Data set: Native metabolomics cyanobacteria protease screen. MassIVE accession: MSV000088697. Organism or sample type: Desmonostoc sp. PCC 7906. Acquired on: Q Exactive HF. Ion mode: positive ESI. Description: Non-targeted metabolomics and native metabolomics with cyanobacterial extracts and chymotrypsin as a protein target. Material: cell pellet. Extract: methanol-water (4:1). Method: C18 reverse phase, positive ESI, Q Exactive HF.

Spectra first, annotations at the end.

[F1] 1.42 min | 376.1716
84.045|7 C4H6NO+
86.097|50 C5H12N+
102.056|5 C4H8NO2+
129.103|5 C6H13N2O+
130.050|8 C5H8NO3+
141.102|5 C7H13N2O+
148.061|23 C5H10NO4+
156.103|10 C8H14NO2+
183.113|8 C9H15N2O2+ (C6H11NO6 lost)
196.974|4
201.123|100 C9H17N2O3+ (C6H9NO5 lost)
221.202|10
[F2] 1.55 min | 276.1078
84.045|7 C4H6NO+ (C7H12O6 lost)
96.045|8 C5H6NO+ (C6H12O6 lost)
98.060|9 C5H8NO+ (C6H10O6 lost)
109.029|4 C6H5O2+ (C5H13NO5 lost)
126.055|25 C6H8NO2+ (C5H10O5 lost)
138.055|100 C7H8NO2+ (C4H10O5 lost)
144.066|27 C6H10NO3+ (C5H8O4 lost)
168.066|10 C8H10NO3+ (C3H8O4 lost)
186.076|6 C8H12NO4+ (C3H6O3 lost)
[F3] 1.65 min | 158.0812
55.935|17
56.050|27 C3H6N+ (C4H6O3 lost)
68.050|8 C4H6N+ (C3H6O3 lost)
69.034|14 C4H5O+ (C3H7NO2 lost)
70.066|9 C4H8N+ (C3H4O3 lost)
72.081|22 C4H10N+ (C3H2O3 lost)
78.998|7
80.050|28 C5H6N+ (C2H6O3 lost)
81.034|28 C5H5O+ (C2H7NO2 lost)
82.029|7 C4H4NO+ (C3H8O2 lost)
83.013|13 C4H3O2+ (C3H9NO lost)
84.045|21 C4H6NO+ (C3H6O2 lost)
97.008|13
98.060|38 C5H8NO+ (C2H4O2 lost)
101.024|7 C4H5O3+ (C3H7N lost)
106.992|22
108.045|7 C6H6NO+ (CH6O2 lost)
112.076|11 C6H10NO+ (CH2O2 lost)
113.060|21 C6H9O2+ (CH3NO lost)
125.003|39
126.055|82 C6H8NO2+ (CH4O lost)
128.951|16
130.086|9 C6H12NO2+ (CO lost)
140.071|25 C7H10NO2+ (H2O lost)
146.961|11
153.034|12
153.956|8
158.081|100 precursor
[F4] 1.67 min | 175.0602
57.034|21 C3H5O+ (C4H6O4 lost)
60.056|4
67.082|5
69.034|46 C4H5O+ (C3H6O4 lost)
71.050|23 C4H7O+ (C3H4O4 lost)
73.029|11 C3H5O2+ (C4H6O3 lost)
78.091|4
85.029|78 C4H5O2+ (C3H6O3 lost)
99.044|62 C5H7O2+ (C2H4O3 lost)
117.055|100 C5H9O3+ (C2H2O2 lost)
133.085|5
[F5] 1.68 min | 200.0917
56.050|13 C3H6N+ (C6H8O4 lost)
68.050|7 C4H6N+ (C5H8O4 lost)
70.066|5 C4H8N+ (C5H6O4 lost)
80.050|17 C5H6N+ (C4H8O4 lost)
81.034|17 C5H5O+ (C4H9NO3 lost)
82.066|4 C5H8N+ (C4H6O4 lost)
83.013|7 C4H3O2+ (C5H11NO2 lost)
84.045|25 C4H6NO+ (C5H8O3 lost)
96.045|10 C5H6NO+ (C4H8O3 lost)
98.060|58 C5H8NO+ (C4H6O3 lost)
100.040|7 C4H6NO2+ (C5H8O2 lost)
108.045|49 C6H6NO+ (C3H8O3 lost)
109.029|33 C6H5O2+ (C3H9NO2 lost)
110.060|6 C6H8NO+ (C3H6O3 lost)
111.044|5 C6H7O2+ (C3H7NO2 lost)
112.076|20 C6H10NO+ (C3H4O3 lost)
122.060|8 C7H8NO+ (C2H6O3 lost)
124.039|10 C6H6NO2+ (C3H8O2 lost)
126.055|67 C6H8NO2+ (C3H6O2 lost)
130.086|7 C6H12NO2+ (C3H2O2 lost)
138.055|7 C7H8NO2+ (C2H6O2 lost)
140.071|61 C7H10NO2+ (C2H4O2 lost)
141.055|20 C7H9O3+ (C2H5NO lost)
150.055|11 C8H8NO2+ (CH6O2 lost)
158.081|100 C7H12NO3+ (C2H2O lost)
182.081|54 C9H12NO3+ (H2O lost)
194.943|14
200.092|14 precursor
[F6] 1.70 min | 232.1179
56.050|6 C3H6N+ (C7H12O5 lost)
75.045|10 C3H7O2+ (C7H11NO3 lost)
80.050|8 C5H6N+ (C5H12O5 lost)
81.034|10 C5H5O+ (C5H13NO4 lost)
84.045|94 C4H6NO+ (C6H12O4 lost)
96.044|5 C5H6NO+ (C5H12O4 lost)
98.060|37 C5H8NO+ (C5H10O4 lost)
100.040|5 C4H6NO2+ (C6H12O3 lost)
108.045|32 C6H6NO+ (C4H12O4 lost)
109.029|21 C6H5O2+ (C4H13NO3 lost)
112.076|13 C6H10NO+ (C4H8O4 lost)
122.060|5 C7H8NO+ (C3H10O4 lost)
124.040|5 C6H6NO2+ (C4H12O3 lost)
126.055|100 C6H8NO2+ (C4H10O3 lost)
138.055|5 C7H8NO2+ (C3H10O3 lost)
140.071|56 C7H10NO2+ (C3H8O3 lost)
141.055|21 C7H9O3+ (C3H9NO2 lost)
150.055|6 C8H8NO2+ (C2H10O3 lost)
158.081|67 C7H12NO3+ (C3H6O2 lost)
182.081|59 C9H12NO3+ (CH6O2 lost)
200.092|16 C9H14NO4+ (CH4O lost)
[F7] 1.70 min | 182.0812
67.055|6 C5H7+ (C4H5NO3 lost)
80.050|14 C5H6N+ (C4H6O3 lost)
81.034|7 C5H5O+ (C4H7NO2 lost)
82.066|10 C5H8N+ (C4H4O3 lost)
84.081|5 C5H10N+ (C4H2O3 lost)
94.066|31 C6H8N+ (C3H4O3 lost)
95.050|17 C6H7O+ (C3H5NO2 lost)
96.045|29 C5H6NO+ (C4H6O2 lost)
97.052|4
98.060|5 C5H8NO+ (C4H4O2 lost)
106.029|10 C6H4NO+ (C3H8O2 lost)
108.045|60 C6H6NO+ (C3H6O2 lost)
110.060|16 C6H8NO+ (C3H4O2 lost)
111.068|4
112.076|46 C6H10NO+ (C3H2O2 lost)
116.966|16
121.052|4
122.060|34 C7H8NO+ (C2H4O2 lost)
123.044|8 C7H7O2+ (C2H5NO lost)
124.039|5 C6H6NO2+ (C3H6O lost)
125.047|5
138.055|40 C7H8NO2+ (C2H4O lost)
139.982|21
140.071|71 C7H10NO2+ (C2H2O lost)
150.055|66 C8H8NO2+ (CH4O lost)
153.078|5
156.997|5
182.081|100 precursor
[F8] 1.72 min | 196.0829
55.935|6
57.034|5 C3H5O+ (C4H5N5O lost)
86.036|10
97.051|5
108.056|4 C5H6N3+ (C2H4N2O2 lost)
109.040|6 C5H5N2O+ (C2H5N3O lost)
116.967|5
120.081|6
125.046|5 C4H5N4O+ (C3H5NO lost)
127.062|21 C4H7N4O+ (C3H3NO lost)
133.089|6
134.096|12
151.062|7 C6H7N4O+ (CH3NO lost)
151.100|8
154.061|6 C6H8N3O2+ (CH2N2 lost)
154.072|18 C5H8N5O+ (C2H2O lost)
168.088|100 C6H10N5O+ (CO lost)
172.992|40
178.072|14 C7H8N5O+ (H2O lost)
178.123|8
179.056|4 C7H7N4O2+ (NH3 lost)
190.985|8
196.083|56 precursor
[F9] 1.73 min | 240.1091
127.062|5 C4H7N4O+ (C5H7NO2 lost)
154.072|9 C5H8N5O+ (C4H6O2 lost)
164.057|6 C6H6N5O+ from *C1=Nc2c([nH]c(N)nc2=O)NC1
165.065|100 C6H7N5O+•
166.072|21 C6H8N5O+ from *C1=Nc2c([nH]c(N)nc2=O)NC1
168.088|47 C6H10N5O+ (C3H4O2 lost)
178.072|8 C7H8N5O+ (C2H6O2 lost)
179.080|51 C7H9N5O+•
180.088|48 C7H10N5O+ (C2H4O2 lost)
195.075|8
196.083|69 C7H10N5O2+ (C2H4O lost)
222.099|60 C9H12N5O2+ (H2O lost)
240.109|30 precursor
[F10] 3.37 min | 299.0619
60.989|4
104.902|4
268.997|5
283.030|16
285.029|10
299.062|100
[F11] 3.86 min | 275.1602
84.045|35 C4H6NO+ (C8H17NO4 lost)
100.112|100 C6H14N+ (C6H9NO5 lost)
130.050|11 C5H8NO3+ (C7H15NO2 lost)
146.118|30 C7H16NO2+ (C5H7NO3 lost)
212.128|10
224.278|5
258.133|6
[F12] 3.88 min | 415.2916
72.081|30 C4H10N+
86.097|100 C5H12N+
185.165|49 C10H21N2O+
203.139|18 C9H19N2O3+
213.160|17 C11H21N2O2+
303.325|4
[F13] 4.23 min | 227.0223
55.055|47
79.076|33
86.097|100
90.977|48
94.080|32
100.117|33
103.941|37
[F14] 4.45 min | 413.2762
70.066|100 C4H8N+
72.081|5 C4H10N+
86.097|20 C5H12N+
157.133|13 C8H17N2O+
229.155|71 C11H21N2O3+ (C9H16N2O2 lost)
[F15] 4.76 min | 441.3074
62.042|5
70.066|17 C4H8N+
72.082|26 C4H10N+
86.097|100 C5H12N+
99.056|5 C4H7N2O+
116.070|25 C5H10NO2+
123.924|5
169.958|5
185.165|55 C10H21N2O+
213.160|49 C11H21N2O2+
229.154|22 C11H21N2O3+
300.342|6
303.322|16
326.242|5
345.076|5
[F16] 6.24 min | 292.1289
70.066|80 C4H8N+
209.056|100 C9H9N2O4+ (C5H9N lost)
223.071|30 C10H11N2O4+ (C4H7N lost)
[F17] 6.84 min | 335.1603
70.066|7 C4H8N+
229.133|15 C14H17N2O+ (C3H6O4 lost)
243.113|5 C14H15N2O2+ (C3H8O3 lost)
257.128|100 C15H17N2O2+ (C2H6O3 lost)
285.123|36
303.135|22 C16H19N2O4+ (CH4O lost)
[F18] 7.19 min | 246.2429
57.070|6 C4H9+ (C10H23NO2 lost)
70.066|8
88.076|14
102.092|5
106.087|10
108.120|2
228.232|9 C14H30NO+ (H2O lost)
246.243|100 precursor
[F19] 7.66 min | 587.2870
50.021|5
224.245|4
241.133|5
271.107|5
285.124|12 C16H17N2O3+
286.132|10 C16H18N2O3+•
297.123|17 C14H19NO6+•
299.140|11 C17H19N2O3+
302.139|9 C17H20NO4+
332.176|5 C21H22N3O+
346.191|5
376.166|4 C22H22N3O3+
392.197|11 C23H26N3O3+ (C10H13NO3 lost)
420.228|4
450.203|100 C25H28N3O5+ (C8H11NO lost)
464.143|5
464.218|86
465.227|14 C26H31N3O5+•
[F20] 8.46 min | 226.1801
55.055|29 C4H7+ (C9H17NO2 lost)
57.071|24 C4H9+ (C9H15NO2 lost)
67.055|25 C5H7+ (C8H17NO2 lost)
69.071|30 C5H9+ (C8H15NO2 lost)
71.086|13 C5H11+ (C8H13NO2 lost)
79.055|15 C6H7+ (C7H17NO2 lost)
81.070|57 C6H9+ (C7H15NO2 lost)
83.086|72 C6H11+ (C7H13NO2 lost)
85.065|9 C5H9O+ (C8H15NO lost)
90.977|19
93.070|26 C7H9+ (C6H15NO2 lost)
95.086|43 C7H11+ (C6H13NO2 lost)
97.065|15 C6H9O+ (C7H15NO lost)
97.102|41 C7H13+ (C6H11NO2 lost)
100.076|21 C5H10NO+ (C8H14O lost)
107.086|32 C8H11+ (C5H13NO2 lost)
109.101|15 C8H13+ (C5H11NO2 lost)
111.081|24 C7H11O+ (C6H13NO lost)
114.092|10 C6H12NO+ (C7H12O lost)
121.101|29 C9H13+ (C4H11NO2 lost)
124.112|18 C8H14N+ (C5H10O2 lost)
131.086|12 C10H11+ (C3H13NO2 lost)
163.149|51 C12H19+ (CH5NO2 lost)
173.133|11 C13H17+ (2 H2O + NH3 lost)
180.175|100 C12H22N+ (CH2O2 lost)
181.158|11
198.185|17
226.180|77 precursor
[F21] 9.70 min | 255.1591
57.071|20 C4H9+ (C10H14O4 lost)
61.961|6
83.086|7 C6H11+ (C8H12O4 lost)
95.086|13 C7H11+ (C7H12O4 lost)
109.101|32 C8H13+ (C6H10O4 lost)
111.081|6 C7H11O+ (C7H12O3 lost)
125.096|7 C8H13O+ (C6H10O3 lost)
135.081|12 C9H11O+ (C5H12O3 lost)
137.096|13 C9H13O+ (C5H10O3 lost)
139.076|21 C8H11O2+ (C6H12O2 lost)
149.132|19 C11H17+ (C3H6O4 lost)
151.148|20 C11H19+ (C3H4O4 lost)
153.092|5 C9H13O2+ (C5H10O2 lost)
167.143|13 C11H19O+ (C3H4O3 lost)
191.143|10 C13H19O+ (CH2O2 + H2O lost)
195.138|100 C12H19O2+ (C2H4O2 lost)
[F22] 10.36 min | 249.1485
79.055|11 C6H7+ (C9H14O3 lost)
81.070|17 C6H9+ (C9H12O3 lost)
93.070|5 C7H9+ (C8H12O3 lost)
107.086|15 C8H11+ (C7H10O3 lost)
109.065|9 C7H9O+ (C8H12O2 lost)
111.044|7 C6H7O2+ (C9H14O lost)
137.060|100 C8H9O2+ (C7H12O lost)
151.075|5 C9H11O2+ (C6H10O lost)
161.095|5

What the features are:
F1 (376.1716): Likely formula C15H25N3O8 ([M+H]+, ion C15H26N3O8+). (p = 0.95).
Structure candidates for C15H25N3O8 [M+H]+, most likely first: Asp-Ile-Glu, CCC(C)C(NC(=O)C(N)CC(=O)O)C(=O)NC(CCC(=O)O)C(=O)O (0.07) | Asp-Leu-Glu, CC(C)CC(NC(=O)C(N)CC(=O)O)C(=O)NC(CCC(=O)O)C(=O)O (0.05) | not listed (0.88)
F2 (276.1078): Ion formula C11H18NO7+; adduct and structure open. Likely class: Organooxygen compounds.
F3 (158.0812): Ion formula C7H12NO3+; adduct and structure open. Possibly formed in the source. (p = 1.00)
F4 (175.0602): Ion formula C7H11O5+; adduct and structure open. (p = 0.99)
F5 (200.0917): Ion formula C9H14NO4+; adduct and structure open. (p = 1.00) Possibly an in-source product of F6.
F6 (232.1179): Ion formula C10H18NO5+; adduct and structure open.
F7 (182.0812): Ion formula C9H12NO3+; adduct and structure open. (p = 0.99)
F8 (196.0829): Ion formula C7H10N5O2+; adduct and structure open. Possibly formed in the source.
F9 (240.1091): [M+H]+, C9H13N5O3, CC(O)C(O)C1=Nc2c([nH]c(N)nc2=O)NC1, Dihydrobiopterin [level 2]
F10 (299.0619): Unassigned.
F11 (275.1602): Likely formula C12H22N2O5 ([M+H]+, ion C12H23N2O5+). Likely class: Carboxylic acids and derivatives. (p = 0.99).
Structure candidates for C12H22N2O5 [M+H]+, most likely first: CCCCCC(NC(=O)CCC(N)C(=O)O)C(=O)O (in silico) (0.11) | not listed (0.89)
F12 (415.2916): Likely formula C20H38N4O5 ([M+H]+, ion C20H39N4O5+). Likely class: Polypeptides. (p = 0.99)
F13 (227.0223): Unknown.
F14 (413.2762): Likely formula C20H36N4O5 ([M+H]+, ion C20H37N4O5+). Likely class: Polypeptides.
F15 (441.3074): Likely formula C22H40N4O5 ([M+H]+, ion C22H41N4O5+).
F16 (292.1289): Level 4: C14H18N3O4+.
F17 (335.1603): Likely formula C17H22N2O5 ([M+H]+, ion C17H23N2O5+).
F18 (246.2429): Ion formula C14H32NO2+; adduct and structure open.
F19 (587.2870): Likely formula C33H38N4O6 ([M+H]+, ion C33H39N4O6+). Likely class: Tetrapyrroles and derivatives.
Structure candidates for C33H38N4O6 [M+H]+, most likely first: C=CC1=C(C)C(Cc2[nH]c(C=c3[nH]c(=CC4=NC(=O)C(C)C4=CC)c(C)c3CCC(=O)O)c(CCC(=O)O)c2C)NC1=O (0.30) | not listed (0.70)
F20 (226.1801): Ion formula C13H24NO2+; adduct and structure open.
Structure candidates, most likely first: 13-amino-13-oxotridecanoic acid, NC(=O)CCCCCCCCCCCC(=O)O as [M+H-H2O]+ (in silico) (0.09) | azacyclotetradecane-2,14-dione, O=C1CCCCCCCCCCCC(=O)N1 as [M+H]+ (0.03) | 12-(methylamino)-12-oxododecanoic acid, CNC(=O)CCCCCCCCCCC(=O)O as [M+H-H2O]+ (0.03) | not listed (0.85)
F21 (255.1591): Likely formula C14H22O4 ([M+H]+, ion C14H23O4+).
F22 (249.1485): Ion formula C15H21O3+; adduct and structure open. (p = 1.00)
